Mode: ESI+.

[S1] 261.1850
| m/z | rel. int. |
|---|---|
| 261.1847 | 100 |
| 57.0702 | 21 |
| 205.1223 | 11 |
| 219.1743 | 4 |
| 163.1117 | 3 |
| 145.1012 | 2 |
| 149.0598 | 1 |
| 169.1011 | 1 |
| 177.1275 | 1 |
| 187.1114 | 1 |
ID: Composition C17H25O2+; not identified further. Retention time: 24 s.
Annotated peaks: 57.0702 = C4H9+; 145.1012 = C11H13+; 149.0598 = C9H9O2+; 163.1117 = C11H15O+ (loss of C6H10O); 177.1275 = C12H17O+ (loss of C5H8O); 187.1114 = C13H15O+ (loss of C4H10O); 205.1223 = C13H17O2+ (loss of C4H8); 219.1743 = C15H23O+ (loss of C2H2O); 261.1847 = C17H25O2+ (precursor)

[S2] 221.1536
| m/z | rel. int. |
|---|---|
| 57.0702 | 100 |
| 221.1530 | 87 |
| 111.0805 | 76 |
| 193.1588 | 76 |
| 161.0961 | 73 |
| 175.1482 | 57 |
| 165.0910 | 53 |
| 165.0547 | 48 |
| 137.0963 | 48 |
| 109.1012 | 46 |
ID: Composition C14H21O2+; not identified further. Retention time: 26 s.
Annotated peaks: 57.0702 = C4H9+; 109.1012 = C8H13+; 111.0805 = C7H11O+; 137.0963 = C9H13O+ (loss of C5H8O); 161.0961 = C11H13O+ (loss of C3H8O); 165.0910 = C10H13O2+ (loss of C4H8); 175.1482 = C13H19+ (loss of CH2O2); 193.1588 = C13H21O+ (loss of CO); 221.1530 = C14H21O2+ (precursor)

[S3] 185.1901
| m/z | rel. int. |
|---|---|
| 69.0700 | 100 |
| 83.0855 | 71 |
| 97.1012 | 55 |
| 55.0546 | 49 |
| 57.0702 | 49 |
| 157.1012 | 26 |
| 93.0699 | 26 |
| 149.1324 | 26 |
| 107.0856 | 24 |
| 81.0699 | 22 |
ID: Likely formula C12H24O ([M+H]+, ion C12H25O+). Retention time: 23 s.
Annotated peaks: 55.0546 = C4H7+; 57.0702 = C4H9+; 69.0700 = C5H9+; 81.0699 = C6H9+; 83.0855 = C6H11+; 97.1012 = C7H13+ (loss of C5H12O)

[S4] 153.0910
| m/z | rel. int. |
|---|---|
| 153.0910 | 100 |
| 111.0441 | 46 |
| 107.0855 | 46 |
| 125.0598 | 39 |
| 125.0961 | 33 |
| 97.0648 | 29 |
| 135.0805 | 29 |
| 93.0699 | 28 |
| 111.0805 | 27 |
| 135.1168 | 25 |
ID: Composition C9H13O2+; not identified further. Retention time: 23 s.
Annotated peaks: 93.0699 = C7H9+ (loss of C2H4O2); 97.0648 = C6H9O+ (loss of C3H4O); 107.0855 = C8H11+ (loss of CH2O2); 111.0441 = C6H7O2+ (loss of C3H6); 111.0805 = C7H11O+ (loss of C2H2O); 125.0598 = C7H9O2+ (loss of C2H4); 125.0961 = C8H13O+ (loss of CO); 135.0805 = C9H11O+ (loss of H2O); 153.0910 = C9H13O2+ (precursor)

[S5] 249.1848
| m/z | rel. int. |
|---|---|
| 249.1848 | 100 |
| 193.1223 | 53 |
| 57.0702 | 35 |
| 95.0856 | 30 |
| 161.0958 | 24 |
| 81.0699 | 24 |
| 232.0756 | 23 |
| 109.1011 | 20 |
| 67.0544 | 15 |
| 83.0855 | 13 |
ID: Likely formula C16H24O2 ([M+H]+, ion C16H25O2+). Retention time: 31 s.
Chance of each structure for C16H24O2 [M+H]+: 3',5'-Bis(tert-butyl)-4'-hydroxyacetophenone, CC(=O)c1cc(C(C)(C)C)c(O)c(C(C)(C)C)c1 22%; 1-(3,5-ditert-butyl-2-hydroxyphenyl)ethanone, CC(=O)c1cc(C(C)(C)C)cc(C(C)(C)C)c1O 5%; other 73%
Annotated peaks: 57.0702 = C4H9+; 67.0544 = C5H7+; 81.0699 = C6H9+; 83.0855 = C6H11+; 95.0856 = C7H11+; 109.1011 = C8H13+; 161.0958 = C11H13O+ (loss of C5H12O); 193.1223 = C12H17O2+ (loss of C4H8); 249.1848 = C16H25O2+ (precursor)

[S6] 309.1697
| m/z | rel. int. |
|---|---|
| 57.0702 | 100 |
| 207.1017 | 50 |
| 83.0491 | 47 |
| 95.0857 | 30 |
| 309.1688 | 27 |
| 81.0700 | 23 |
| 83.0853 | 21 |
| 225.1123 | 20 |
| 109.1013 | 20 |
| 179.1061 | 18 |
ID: Composition C17H25O5+; not identified further. Retention time: 22 s.
Annotated peaks: 57.0702 = C4H9+; 81.0700 = C6H9+; 83.0491 = C5H7O+; 83.0853 = C6H11+; 95.0857 = C7H11+; 109.1013 = C8H13+; 179.1061 = C11H15O2+; 207.1017 = C12H15O3+; 225.1123 = C12H17O4+ (loss of C5H8O); 309.1688 = C17H25O5+ (precursor)

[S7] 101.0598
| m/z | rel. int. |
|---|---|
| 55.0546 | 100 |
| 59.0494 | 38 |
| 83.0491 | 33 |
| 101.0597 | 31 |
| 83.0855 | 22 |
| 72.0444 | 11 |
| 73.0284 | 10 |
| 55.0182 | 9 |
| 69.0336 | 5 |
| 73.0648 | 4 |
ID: Likely formula C5H8O2 ([M+H]+, ion C5H9O2+). Retention time: 27 s.
Chance of each structure for C5H8O2 [M+H]+: 5-valerolactone, O=C1CCCCO1 38%; pent-2-enoic acid, CCC=CC(=O)O 9%; 4-ethyloxetan-2-one, CCC1CC(=O)O1 5%; other 48%
Annotated peaks: 55.0182 = C3H3O+ (loss of C2H6O); 55.0546 = C4H7+ (loss of CH2O2); 59.0494 = C3H7O+ (loss of C2H2O); 69.0336 = C4H5O+ (loss of CH4O); 73.0284 = C3H5O2+ (loss of C2H4); 83.0491 = C5H7O+ (loss of H2O); 101.0597 = C5H9O2+ (precursor)

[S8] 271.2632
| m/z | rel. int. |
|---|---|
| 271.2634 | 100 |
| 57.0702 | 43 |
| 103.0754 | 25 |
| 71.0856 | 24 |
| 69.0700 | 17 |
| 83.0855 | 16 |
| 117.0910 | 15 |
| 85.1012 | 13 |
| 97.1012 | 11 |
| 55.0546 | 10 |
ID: Likely formula C17H34O2 ([M+H]+, ion C17H35O2+). Likely class: Fatty Acyls. Retention time: 25 s.
Chance of each structure for C17H34O2 [M+H]+: Methyl hexadecanoate, CCCCCCCCCCCCCCCC(=O)OC 38%; other 62%
Annotated peaks: 55.0546 = C4H7+; 57.0702 = C4H9+; 69.0700 = C5H9+; 71.0856 = C5H11+; 83.0855 = C6H11+; 85.1012 = C6H13+; 97.1012 = C7H13+; 103.0754 = C5H11O2+; 117.0910 = C6H13O2+; 271.2634 = C17H35O2+ (precursor)

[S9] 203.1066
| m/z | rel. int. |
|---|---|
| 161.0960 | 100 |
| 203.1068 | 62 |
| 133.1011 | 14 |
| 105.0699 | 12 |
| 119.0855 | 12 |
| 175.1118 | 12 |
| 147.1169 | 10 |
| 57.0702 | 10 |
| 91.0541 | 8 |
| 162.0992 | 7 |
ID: Composition C13H15O2+; not identified further. Retention time: 20 s.
Annotated peaks: 57.0702 = C4H9+; 91.0541 = C7H7+; 105.0699 = C8H9+ (loss of C5H6O2); 119.0855 = C9H11+ (loss of C4H4O2); 133.1011 = C10H13+ (loss of C3H2O2); 147.1169 = C11H15+ (loss of C2O2); 161.0960 = C11H13O+ (loss of C2H2O); 175.1118 = C12H15O+ (loss of CO); 203.1068 = C13H15O2+ (precursor)

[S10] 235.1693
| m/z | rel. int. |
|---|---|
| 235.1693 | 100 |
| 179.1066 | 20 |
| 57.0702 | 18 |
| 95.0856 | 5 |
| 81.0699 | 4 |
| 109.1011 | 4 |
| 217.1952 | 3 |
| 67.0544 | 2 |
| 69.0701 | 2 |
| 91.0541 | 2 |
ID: Composition C15H23O2+; not identified further. Retention time: 28 s.
Annotated peaks: 57.0702 = C4H9+; 67.0544 = C5H7+; 69.0701 = C5H9+; 81.0699 = C6H9+; 91.0541 = C7H7+; 95.0856 = C7H11+; 109.1011 = C8H13+; 179.1066 = C11H15O2+ (loss of C4H8); 235.1693 = C15H23O2+ (precursor)

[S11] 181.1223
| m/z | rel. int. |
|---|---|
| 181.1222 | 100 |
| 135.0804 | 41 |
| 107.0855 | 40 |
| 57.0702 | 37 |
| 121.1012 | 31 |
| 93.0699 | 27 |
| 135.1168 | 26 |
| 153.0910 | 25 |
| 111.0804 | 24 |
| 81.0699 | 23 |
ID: Composition C11H17O2+; not identified further. Retention time: 18 s.
Annotated peaks: 57.0702 = C4H9+; 81.0699 = C6H9+; 93.0699 = C7H9+ (loss of C4H8O2); 107.0855 = C8H11+ (loss of C3H6O2); 111.0804 = C7H11O+ (loss of C4H6O); 135.0804 = C9H11O+ (loss of C2H6O); 135.1168 = C10H15+ (loss of CH2O2); 153.0910 = C9H13O2+ (loss of C2H4); 181.1222 = C11H17O2+ (precursor)

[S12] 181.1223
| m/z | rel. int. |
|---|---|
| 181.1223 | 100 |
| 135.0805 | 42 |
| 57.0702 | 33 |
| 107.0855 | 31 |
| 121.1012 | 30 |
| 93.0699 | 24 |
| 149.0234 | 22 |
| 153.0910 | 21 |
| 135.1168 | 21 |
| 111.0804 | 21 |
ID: Composition C11H17O2+; not identified further. Retention time: 29 s.
Annotated peaks: 57.0702 = C4H9+; 93.0699 = C7H9+ (loss of C4H8O2); 107.0855 = C8H11+ (loss of C3H6O2); 111.0804 = C7H11O+ (loss of C4H6O); 135.0805 = C9H11O+ (loss of C2H6O); 135.1168 = C10H15+ (loss of CH2O2); 153.0910 = C9H13O2+ (loss of C2H4); 181.1223 = C11H17O2+ (precursor)

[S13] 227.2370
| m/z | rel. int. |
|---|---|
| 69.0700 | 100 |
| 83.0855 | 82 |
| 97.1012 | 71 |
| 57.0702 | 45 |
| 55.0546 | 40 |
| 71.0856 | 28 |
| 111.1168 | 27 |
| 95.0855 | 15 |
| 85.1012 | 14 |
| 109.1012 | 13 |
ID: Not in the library, but it fragments like FA 16:1 offset by -27.9949 = -CO. Formula C15H30O, [M+H]+. The formula is firmer than the structure. Retention time: 27 s.
Annotated peaks: 55.0546 = C4H7+; 57.0702 = C4H9+; 69.0700 = C5H9+; 71.0856 = C5H11+; 83.0855 = C6H11+; 85.1012 = C6H13+; 95.0855 = C7H11+; 97.1012 = C7H13+; 109.1012 = C8H13+; 111.1168 = C8H15+

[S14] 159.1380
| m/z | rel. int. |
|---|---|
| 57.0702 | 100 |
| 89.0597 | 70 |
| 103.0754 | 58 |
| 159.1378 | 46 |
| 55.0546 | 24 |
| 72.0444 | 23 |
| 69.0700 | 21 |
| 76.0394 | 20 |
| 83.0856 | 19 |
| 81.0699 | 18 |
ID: Likely formula C9H18O2 ([M+H]+, ion C9H19O2+). Retention time: 26 s.
Chance of each structure for C9H18O2 [M+H]+: Perlargonic acid, CCCCCCCCC(=O)O 11%; 7-methyloctanoic acid, CC(C)CCCCCC(=O)O 9%; 4-Methyl-octanoic Acid, CCCCC(C)CCC(=O)O 4%; other 76%
Annotated peaks: 55.0546 = C4H7+; 57.0702 = C4H9+; 69.0700 = C5H9+ (loss of C4H10O2); 81.0699 = C6H9+ (loss of C3H10O2); 83.0856 = C6H11+ (loss of C3H8O2); 103.0754 = C5H11O2+ (loss of C4H8); 159.1378 = C9H19O2+ (precursor)

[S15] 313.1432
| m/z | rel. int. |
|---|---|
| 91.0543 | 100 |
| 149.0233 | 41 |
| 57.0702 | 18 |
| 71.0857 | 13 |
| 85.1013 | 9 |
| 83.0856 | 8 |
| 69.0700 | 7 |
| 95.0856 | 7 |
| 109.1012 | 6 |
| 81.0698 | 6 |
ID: Composition C19H21O4+; not identified further. Retention time: 21 s.
Annotated peaks: 57.0702 = C4H9+; 69.0700 = C5H9+; 71.0857 = C5H11+; 81.0698 = C6H9+; 83.0856 = C6H11+; 85.1013 = C6H13+; 91.0543 = C7H7+; 95.0856 = C7H11+; 109.1012 = C8H13+; 149.0233 = C8H5O3+

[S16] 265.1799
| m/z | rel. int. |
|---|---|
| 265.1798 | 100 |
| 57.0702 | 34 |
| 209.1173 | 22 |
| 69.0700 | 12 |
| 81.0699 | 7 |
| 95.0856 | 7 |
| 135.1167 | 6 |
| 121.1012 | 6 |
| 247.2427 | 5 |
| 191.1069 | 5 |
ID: Composition C16H25O3+; not identified further. Retention time: 29 s.
Annotated peaks: 57.0702 = C4H9+; 69.0700 = C5H9+; 81.0699 = C6H9+; 95.0856 = C7H11+; 135.1167 = C10H15+; 191.1069 = C12H15O2+ (loss of C4H10O); 209.1173 = C12H17O3+ (loss of C4H8); 265.1798 = C16H25O3+ (precursor)

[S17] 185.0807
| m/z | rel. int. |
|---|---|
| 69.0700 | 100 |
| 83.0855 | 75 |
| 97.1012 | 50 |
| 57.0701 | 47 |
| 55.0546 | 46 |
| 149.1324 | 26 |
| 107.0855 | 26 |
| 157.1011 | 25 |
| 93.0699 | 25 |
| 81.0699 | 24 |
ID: Likely formula C9H12O4 ([M+H]+, ion C9H13O4+). Retention time: 32 s.
Annotated peaks: 55.0546 = C4H7+; 57.0701 = C4H9+; 69.0700 = C5H9+; 81.0699 = C6H9+; 83.0855 = C6H11+; 93.0699 = C7H9+ (loss of C2H4O4); 97.1012 = C7H13+ (loss of C2O4); 107.0855 = C8H11+ (loss of CH2O4)

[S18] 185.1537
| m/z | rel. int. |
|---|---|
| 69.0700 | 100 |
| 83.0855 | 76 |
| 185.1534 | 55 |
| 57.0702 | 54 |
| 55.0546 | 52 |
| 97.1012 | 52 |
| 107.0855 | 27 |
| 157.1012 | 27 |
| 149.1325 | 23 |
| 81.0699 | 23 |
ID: Likely formula C11H20O2 ([M+H]+, ion C11H21O2+). Retention time: 29 s.
Annotated peaks: 55.0546 = C4H7+; 57.0702 = C4H9+; 69.0700 = C5H9+; 81.0699 = C6H9+; 83.0855 = C6H11+; 97.1012 = C7H13+ (loss of C4H8O2); 107.0855 = C8H11+ (loss of C3H10O2); 149.1325 = C11H17+ (loss of 2 H2O); 185.1534 = C11H21O2+ (precursor)

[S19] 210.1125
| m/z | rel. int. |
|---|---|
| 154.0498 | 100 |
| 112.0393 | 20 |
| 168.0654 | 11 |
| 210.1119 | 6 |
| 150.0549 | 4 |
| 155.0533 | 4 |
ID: Composition C11H16NO3+; not identified further. Retention time: 39 s.
Annotated peaks: 112.0393 = C5H6NO2+ (loss of C6H10O); 150.0549 = C8H8NO2+ (loss of C3H8O); 154.0498 = C7H8NO3+ (loss of C4H8); 168.0654 = C8H10NO3+ (loss of C3H6); 210.1119 = C11H16NO3+ (precursor)

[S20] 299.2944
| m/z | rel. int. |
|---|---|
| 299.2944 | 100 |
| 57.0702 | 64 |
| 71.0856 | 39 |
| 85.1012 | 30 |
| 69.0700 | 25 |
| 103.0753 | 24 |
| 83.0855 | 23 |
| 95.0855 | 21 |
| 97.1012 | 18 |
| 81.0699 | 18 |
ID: Likely formula C19H38O2 ([M+H]+, ion C19H39O2+). Retention time: 19 s.
Annotated peaks: 57.0702 = C4H9+; 69.0700 = C5H9+; 71.0856 = C5H11+; 81.0699 = C6H9+; 83.0855 = C6H11+; 85.1012 = C6H13+; 95.0855 = C7H11+; 97.1012 = C7H13+; 103.0753 = C5H11O2+; 299.2944 = C19H39O2+ (precursor)

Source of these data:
Acquired on: Q Exactive
Preparation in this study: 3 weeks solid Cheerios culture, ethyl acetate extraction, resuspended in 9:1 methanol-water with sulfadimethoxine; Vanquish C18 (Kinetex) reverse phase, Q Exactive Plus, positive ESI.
Run type: pooled QC
Method: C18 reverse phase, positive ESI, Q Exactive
Dataset: Chemical and Genetic Fungal Diversity
Repository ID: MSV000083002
